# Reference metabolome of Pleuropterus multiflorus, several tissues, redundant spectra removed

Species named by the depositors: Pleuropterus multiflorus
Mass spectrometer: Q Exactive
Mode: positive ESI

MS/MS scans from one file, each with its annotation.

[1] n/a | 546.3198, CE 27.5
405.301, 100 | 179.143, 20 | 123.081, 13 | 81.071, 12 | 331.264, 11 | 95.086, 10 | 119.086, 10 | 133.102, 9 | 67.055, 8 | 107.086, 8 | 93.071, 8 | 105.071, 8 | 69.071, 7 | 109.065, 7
The ion is C27H49NO8P+. Likely class: Glycerophospholipids.
Peaks:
- 405.301 C25H41O4+ (C2H8NO4P lost)
- 331.264 C22H35O2+
- 179.143 C12H19O+
- 133.102 C10H13+
- 123.081 C8H11O+
- 119.086 C9H11+
- 109.065 C7H9O+
- 107.086 C8H11+
- 105.071 C8H9+
- 95.086 C7H11+
- 93.071 C7H9+
- 81.071 C6H9+
- 69.071 C5H9+
- 67.055 C5H7+

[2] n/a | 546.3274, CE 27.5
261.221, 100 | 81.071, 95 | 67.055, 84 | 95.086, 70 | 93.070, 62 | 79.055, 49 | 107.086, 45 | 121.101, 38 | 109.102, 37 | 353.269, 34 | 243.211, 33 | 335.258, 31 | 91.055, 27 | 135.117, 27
Likely formula C27H44O10 ([M+NH4]+, ion C27H48NO10+). Likely class: Fatty Acyls.
Peaks:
- 353.269 C21H37O4+ (C6H11NO6 lost)
- 335.258 C21H35O3+
- 261.221 C18H29O+
- 243.211 C18H27+
- 135.117 C10H15+
- 121.101 C9H13+
- 109.102 C8H13+
- 107.086 C8H11+
- 95.086 C7H11+
- 93.070 C7H9+
- 91.055 C7H7+
- 81.071 C6H9+
- 79.055 C6H7+
- 67.055 C5H7+

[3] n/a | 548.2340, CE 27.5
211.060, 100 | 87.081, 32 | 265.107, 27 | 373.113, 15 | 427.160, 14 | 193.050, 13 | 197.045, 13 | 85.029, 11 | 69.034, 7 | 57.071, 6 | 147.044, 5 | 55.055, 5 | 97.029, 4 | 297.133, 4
Likely formula C24H34O13 ([M+NH4]+, ion C24H38NO13+).
Peaks:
- 427.160 C20H27O10+ (C4H11NO3 lost)
- 373.113 C16H21O10+ (C8H17NO3 lost)
- 265.107 C14H17O5+
- 211.060 C10H11O5+
- 197.045 C9H9O5+
- 193.050 C10H9O4+
- 147.044 C9H7O2+
- 97.029 C5H5O2+
- 87.081 C5H11O+
- 85.029 C4H5O2+
- 69.034 C4H5O+
- 57.071 C4H9+
- 55.055 C4H7+

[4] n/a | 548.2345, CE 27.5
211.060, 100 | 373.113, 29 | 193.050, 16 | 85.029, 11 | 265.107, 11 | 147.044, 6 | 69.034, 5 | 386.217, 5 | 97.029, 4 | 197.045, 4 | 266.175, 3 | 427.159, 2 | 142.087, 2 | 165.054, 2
Likely formula C24H34O13 ([M+NH4]+, ion C24H38NO13+).
Peaks:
- 386.217 C19H32NO7+ (C5H6O6 lost)
- 373.113 C16H21O10+ (C8H17NO3 lost)
- 265.107 C14H17O5+
- 211.060 C10H11O5+
- 197.045 C9H9O5+
- 193.050 C10H9O4+
- 147.044 C9H7O2+
- 97.029 C5H5O2+
- 85.029 C4H5O2+
- 69.034 C4H5O+

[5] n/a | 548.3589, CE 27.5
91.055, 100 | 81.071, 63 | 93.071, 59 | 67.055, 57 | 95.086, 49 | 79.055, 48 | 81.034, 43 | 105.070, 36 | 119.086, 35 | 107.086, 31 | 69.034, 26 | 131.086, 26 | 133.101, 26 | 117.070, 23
The ion is C31H50NO7+.
Peaks:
- 133.101 C10H13+
- 131.086 C10H11+
- 119.086 C9H11+
- 117.070 C9H9+
- 107.086 C8H11+
- 105.070 C8H9+
- 95.086 C7H11+
- 93.071 C7H9+
- 91.055 C7H7+
- 81.071 C6H9+
- 81.034 C5H5O+
- 79.055 C6H7+
- 69.034 C4H5O+
- 67.055 C5H7+

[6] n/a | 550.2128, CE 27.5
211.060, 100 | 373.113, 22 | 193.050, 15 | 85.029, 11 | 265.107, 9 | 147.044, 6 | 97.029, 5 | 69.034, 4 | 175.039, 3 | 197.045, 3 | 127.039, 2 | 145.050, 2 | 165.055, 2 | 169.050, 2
Likely formula C23H32O14 ([M+NH4]+, ion C23H36NO14+). Likely class: Organooxygen compounds.
Peaks:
- 373.113 C16H21O10+ (C7H15NO4 lost)
- 265.107 C14H17O5+
- 211.060 C10H11O5+
- 193.050 C10H9O4+
- 147.044 C9H7O2+
- 97.029 C5H5O2+
- 85.029 C4H5O2+
- 69.034 C4H5O+

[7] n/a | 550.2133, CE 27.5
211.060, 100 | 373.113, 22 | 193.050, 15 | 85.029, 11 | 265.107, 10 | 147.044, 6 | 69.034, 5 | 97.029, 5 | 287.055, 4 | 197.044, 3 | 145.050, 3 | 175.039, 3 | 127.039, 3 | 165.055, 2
Likely formula C23H32O14 ([M+NH4]+, ion C23H36NO14+). Likely class: Organooxygen compounds.
Peaks:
- 373.113 C16H21O10+ (C7H15NO4 lost)
- 265.107 C14H17O5+
- 211.060 C10H11O5+
- 193.050 C10H9O4+
- 147.044 C9H7O2+
- 97.029 C5H5O2+
- 85.029 C4H5O2+
- 69.034 C4H5O+

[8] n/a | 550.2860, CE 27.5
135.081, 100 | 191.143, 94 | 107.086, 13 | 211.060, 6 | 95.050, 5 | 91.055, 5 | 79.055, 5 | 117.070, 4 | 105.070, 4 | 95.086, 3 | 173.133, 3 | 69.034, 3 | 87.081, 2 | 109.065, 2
Likely formula C25H40O12 ([M+NH4]+, ion C25H44NO12+).
Peaks:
- 211.060 C10H11O5+
- 191.143 C13H19O+
- 135.081 C9H11O+
- 117.070 C9H9+
- 107.086 C8H11+
- 95.050 C6H7O+
- 91.055 C7H7+
- 79.055 C6H7+
Structure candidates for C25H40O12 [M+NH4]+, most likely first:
- CC1=CC(=O)CC(C)(C)C1C=CC(C)OC1OC(CO)C(O)C(O)C1OC1OC(CO)C(O)C(O)C1O: 9%
- CC1=CC(=O)CC(C)(C)C1C=CC(C)OC1OC(CO)C(OC2OC(CO)C(O)C(O)C2O)C(O)C1O (in silico): 7%
- CC(=O)C=CC1=C(C)CC(OC2OC(COC3OC(CO)C(O)C(O)C3O)C(O)C(O)C2O)CC1(C)C: 6%
- CC1=CC(=O)CC(C)(C)C1C=CC(C)OC1OC(COC2OC(CO)C(O)C(O)C2O)C(O)C(O)C1O: 5%
- other: 73%

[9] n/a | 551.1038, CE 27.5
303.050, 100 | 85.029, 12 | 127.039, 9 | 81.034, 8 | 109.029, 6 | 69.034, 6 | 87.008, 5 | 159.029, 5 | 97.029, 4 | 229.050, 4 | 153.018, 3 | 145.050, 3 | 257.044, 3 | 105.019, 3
[M+H]+ of Quercetin 3-O-malonylglucoside (C24H22O15); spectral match. O=C(O)CC(=O)OCC1OC(Oc2c(-c3ccc(O)c(O)c3)oc3cc(O)cc(O)c3c2=O)C(O)C(O)C1O No standard was run, so an isomer is possible. Compound class: Phenylpropanoids and polyketides > Flavonoids.
Peaks:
- 303.050 C15H11O7+
- 257.044 C14H9O5+
- 229.050 C13H9O4+
- 159.029 C6H7O5+
- 153.018 C7H5O4+
- 145.050 C6H9O4+
- 127.039 C6H7O3+
- 109.029 C6H5O2+
- 105.019 C3H5O4+
- 97.029 C5H5O2+
- 87.008 C3H3O3+
- 85.029 C4H5O2+
- 81.034 C5H5O+
- 69.034 C4H5O+

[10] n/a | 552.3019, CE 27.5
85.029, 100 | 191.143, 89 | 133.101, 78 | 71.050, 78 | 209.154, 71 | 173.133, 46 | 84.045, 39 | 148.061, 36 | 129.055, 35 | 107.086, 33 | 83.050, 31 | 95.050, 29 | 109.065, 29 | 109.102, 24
The ion is C25H46NO12+.
Peaks:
- 209.154 C13H21O2+
- 191.143 C13H19O+
- 173.133 C13H17+
- 133.101 C10H13+
- 129.055 C6H9O3+
- 109.102 C8H13+
- 109.065 C7H9O+
- 107.086 C8H11+
- 95.050 C6H7O+
- 85.029 C4H5O2+
- 83.050 C5H7O+
- 71.050 C4H7O+

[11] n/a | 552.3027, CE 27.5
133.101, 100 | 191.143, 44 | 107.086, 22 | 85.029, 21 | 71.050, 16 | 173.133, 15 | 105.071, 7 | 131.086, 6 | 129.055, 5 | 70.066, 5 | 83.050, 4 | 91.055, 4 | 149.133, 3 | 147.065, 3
Likely formula C25H42O12 ([M+NH4]+, ion C25H46NO12+).
Peaks:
- 191.143 C13H19O+
- 173.133 C13H17+
- 133.101 C10H13+
- 131.086 C10H11+
- 129.055 C6H9O3+
- 107.086 C8H11+
- 105.071 C8H9+
- 85.029 C4H5O2+
- 71.050 C4H7O+

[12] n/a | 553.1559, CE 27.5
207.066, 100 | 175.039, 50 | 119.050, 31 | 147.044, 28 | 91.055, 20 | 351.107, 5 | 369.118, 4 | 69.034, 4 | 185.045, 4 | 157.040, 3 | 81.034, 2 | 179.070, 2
Likely formula C25H28O14 ([M+H]+, ion C25H29O14+).
Peaks:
- 369.118 C17H21O9+ (C8H8O5 lost)
- 351.107 C17H19O8+
- 207.066 C11H11O4+
- 175.039 C10H7O3+
- 147.044 C9H7O2+
- 119.050 C8H7O+
- 91.055 C7H7+

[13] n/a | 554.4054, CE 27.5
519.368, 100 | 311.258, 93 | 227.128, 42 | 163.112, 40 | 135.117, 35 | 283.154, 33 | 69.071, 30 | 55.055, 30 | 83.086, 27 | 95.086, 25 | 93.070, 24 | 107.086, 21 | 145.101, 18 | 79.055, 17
Likely formula C31H52O7 ([M+NH4]+, ion C31H56NO7+). Likely class: Glycerolipids.
Peaks:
- 519.368 C31H51O6+ (H2O + NH3 lost)
- 311.258 C19H35O3+
- 283.154 C15H23O5+
- 227.128 C12H19O4+
- 163.112 C11H15O+
- 145.101 C11H13+
- 135.117 C10H15+
- 107.086 C8H11+
- 95.086 C7H11+
- 93.070 C7H9+
- 83.086 C6H11+
- 79.055 C6H7+
- 69.071 C5H9+
- 55.055 C4H7+

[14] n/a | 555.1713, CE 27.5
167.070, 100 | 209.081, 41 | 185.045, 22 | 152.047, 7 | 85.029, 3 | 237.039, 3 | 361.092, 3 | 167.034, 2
Tentative composition C25H31O14+.
Peaks:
- 209.081 C11H13O4+
- 185.045 C8H9O5+
- 167.070 C9H11O3+

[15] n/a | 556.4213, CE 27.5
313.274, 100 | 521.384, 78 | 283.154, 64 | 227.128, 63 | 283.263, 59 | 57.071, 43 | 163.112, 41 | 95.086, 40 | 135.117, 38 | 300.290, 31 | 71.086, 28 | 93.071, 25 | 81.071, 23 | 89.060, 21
The ion is C31H58NO7+. Likely class: Glycerolipids.
Peaks:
- 521.384 C31H53O6+ (H2O + NH3 lost)
- 313.274 C19H37O3+
- 300.290 C18H38NO2+
- 283.263 C18H35O2+
- 283.154 C15H23O5+
- 227.128 C12H19O4+
- 163.112 C11H15O+
- 135.117 C10H15+
- 95.086 C7H11+
- 93.071 C7H9+
- 81.071 C6H9+
- 71.086 C5H11+
- 57.071 C4H9+

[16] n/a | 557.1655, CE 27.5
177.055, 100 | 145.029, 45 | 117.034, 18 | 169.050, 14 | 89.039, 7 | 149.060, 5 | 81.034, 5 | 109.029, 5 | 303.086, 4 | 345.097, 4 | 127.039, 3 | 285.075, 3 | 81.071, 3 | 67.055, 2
The ion is C28H29O12+. Likely class: Cinnamic acids and derivatives.
Peaks:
- 303.086 C16H15O6+
- 177.055 C10H9O3+
- 169.050 C8H9O4+
- 149.060 C9H9O2+
- 145.029 C9H5O2+
- 117.034 C8H5O+
- 109.029 C6H5O2+
- 89.039 C7H5+
- 81.034 C5H5O+

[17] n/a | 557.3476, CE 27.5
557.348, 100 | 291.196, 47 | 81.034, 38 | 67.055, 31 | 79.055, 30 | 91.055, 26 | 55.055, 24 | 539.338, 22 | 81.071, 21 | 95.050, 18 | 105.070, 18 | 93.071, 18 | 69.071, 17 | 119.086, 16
The ion is C33H49O7+.
Peaks:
- 557.348 C33H49O7+ precursor
- 539.338 C33H47O6+ (H2O lost)
- 291.196 C18H27O3+
- 119.086 C9H11+
- 105.070 C8H9+
- 95.050 C6H7O+
- 93.071 C7H9+
- 91.055 C7H7+
- 81.071 C6H9+
- 81.034 C5H5O+
- 79.055 C6H7+
- 69.071 C5H9+
- 67.055 C5H7+
- 55.055 C4H7+

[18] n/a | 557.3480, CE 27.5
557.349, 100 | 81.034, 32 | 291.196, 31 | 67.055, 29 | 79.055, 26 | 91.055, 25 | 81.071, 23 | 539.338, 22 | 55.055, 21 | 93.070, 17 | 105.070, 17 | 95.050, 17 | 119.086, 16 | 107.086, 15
The ion is C33H49O7+.
Peaks:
- 557.349 C33H49O7+ precursor
- 539.338 C33H47O6+ (H2O lost)
- 291.196 C18H27O3+
- 119.086 C9H11+
- 107.086 C8H11+
- 105.070 C8H9+
- 95.050 C6H7O+
- 93.070 C7H9+
- 91.055 C7H7+
- 81.071 C6H9+
- 81.034 C5H5O+
- 79.055 C6H7+
- 67.055 C5H7+
- 55.055 C4H7+

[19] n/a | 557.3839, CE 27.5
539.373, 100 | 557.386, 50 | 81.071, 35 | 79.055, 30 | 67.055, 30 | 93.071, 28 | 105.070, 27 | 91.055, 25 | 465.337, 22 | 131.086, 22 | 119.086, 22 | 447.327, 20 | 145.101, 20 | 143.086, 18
The ion is C34H53O6+.
Peaks:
- 557.386 C34H53O6+ precursor
- 539.373 C34H51O5+ (H2O lost)
- 465.337 C31H45O3+ (C3H8O3 lost)
- 447.327 C31H43O2+ (C3H10O4 lost)
- 145.101 C11H13+
- 143.086 C11H11+
- 131.086 C10H11+
- 119.086 C9H11+
- 105.070 C8H9+
- 93.071 C7H9+
- 91.055 C7H7+
- 81.071 C6H9+
- 79.055 C6H7+
- 67.055 C5H7+

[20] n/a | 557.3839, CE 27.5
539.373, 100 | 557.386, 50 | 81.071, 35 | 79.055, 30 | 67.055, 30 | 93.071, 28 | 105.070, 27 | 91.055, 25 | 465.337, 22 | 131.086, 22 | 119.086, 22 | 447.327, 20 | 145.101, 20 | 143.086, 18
The ion is C34H53O6+.
Peaks:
- 557.386 C34H53O6+ precursor
- 539.373 C34H51O5+ (H2O lost)
- 465.337 C31H45O3+ (C3H8O3 lost)
- 447.327 C31H43O2+ (C3H10O4 lost)
- 145.101 C11H13+
- 143.086 C11H11+
- 131.086 C10H11+
- 119.086 C9H11+
- 105.070 C8H9+
- 93.071 C7H9+
- 91.055 C7H7+
- 81.071 C6H9+
- 79.055 C6H7+
- 67.055 C5H7+
